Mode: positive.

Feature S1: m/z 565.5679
281.2952	36 = C18H37N2+
282.2791	97 = C18H36NO+
299.3053	29 = C18H39N2O+
309.3269	31 = C20H41N2+
310.3102	100 = C20H40NO+
327.3375	24 = C20H43N2O+
565.5685	21 = C36H73N2O2+ precursor
-> C36H73N2O2+; most likely C36H72N2O2 as [M+H]+. No structure assigned. Likely class: Fatty Acyls. (p = 0.99). It comes off at 6.1 min.
Structure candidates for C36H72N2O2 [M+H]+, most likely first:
  N-[2-(hexadecanoylamino)ethyl]octadecanamide, CCCCCCCCCCCCCCCCCC(=O)NCCNC(=O)CCCCCCCCCCCCCCC 57%
  something else 43%

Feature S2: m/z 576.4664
83.0857	6 = C6H11+
85.1014	12 = C6H13+
97.1013	9 = C7H13+
105.0007	100 = C3H5O2S+
111.1170	9 = C8H15+
123.0109	8 = C3H7O3S+
273.1887	4 = C15H29O2S+
291.1985	6 = C15H31O3S+
345.2109	12
531.4083	10 = C30H59O5S+
-> C32H66NO5S+; most likely C32H62O5S as [M+NH4]+. No structure assigned. Likely class: Carboxylic acids and derivatives. (p = 0.95). It comes off at 6.4 min.

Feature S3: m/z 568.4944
81.0702	18 = C6H9+
83.0858	19 = C6H11+
95.0857	26 = C7H11+
97.1012	31 = C7H13+
109.1014	17 = C8H13+
111.1169	16 = C8H15+
121.1016	20 = C9H13+
123.1170	16 = C9H15+
147.1174	17 = C11H15+
175.1488	15 = C13H19+
203.1796	42 = C15H23+
221.1906	26 = C15H25O+
228.1965	14 = C13H26NO2+
256.2275	100 = C15H30NO2+
-> Tentative composition C34H66NO5+. (p = 0.57). It comes off at 6.6 min.

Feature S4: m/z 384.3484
81.0702	16 = C6H9+
83.0858	21 = C6H11+
95.0856	14 = C7H11+
97.0650	9 = C6H9O+
97.1014	24 = C7H13+
109.1015	11 = C8H13+
111.1171	17 = C8H15+
121.1013	11 = C9H13+
123.1171	8 = C9H15+
135.1173	14 = C10H15+
163.1487	10 = C12H19+
303.3040	22 = C22H39+
321.3153	31 = C22H41O+
338.3422	100 = C22H44NO+
-> C23H46NO3+; most likely C23H45NO3 as [M+H]+. No structure assigned. (p = 0.97). It comes off at 6.7 min.
Structure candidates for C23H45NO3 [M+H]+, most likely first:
  23-amino-23-oxotricosanoic acid, NC(=O)CCCCCCCCCCCCCCCCCCCCCC(=O)O 14%
  something else 86%

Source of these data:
Acquired on: Q Exactive
Study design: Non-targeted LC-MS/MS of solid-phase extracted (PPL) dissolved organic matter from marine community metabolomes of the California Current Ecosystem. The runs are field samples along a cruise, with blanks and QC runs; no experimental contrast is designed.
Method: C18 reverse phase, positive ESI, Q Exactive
Run type: blank
Study: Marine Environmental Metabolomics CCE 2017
